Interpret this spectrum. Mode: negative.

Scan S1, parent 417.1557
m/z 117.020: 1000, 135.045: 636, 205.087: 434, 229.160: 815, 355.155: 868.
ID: Ion formula probably C22H25O8-.
Peaks: 117.020 C4H5O4-; 135.045 C8H7O2-; 205.087 C12H13O3-; 229.160 C16H21O-; 355.155 C21H23O5- loss of CH2O3
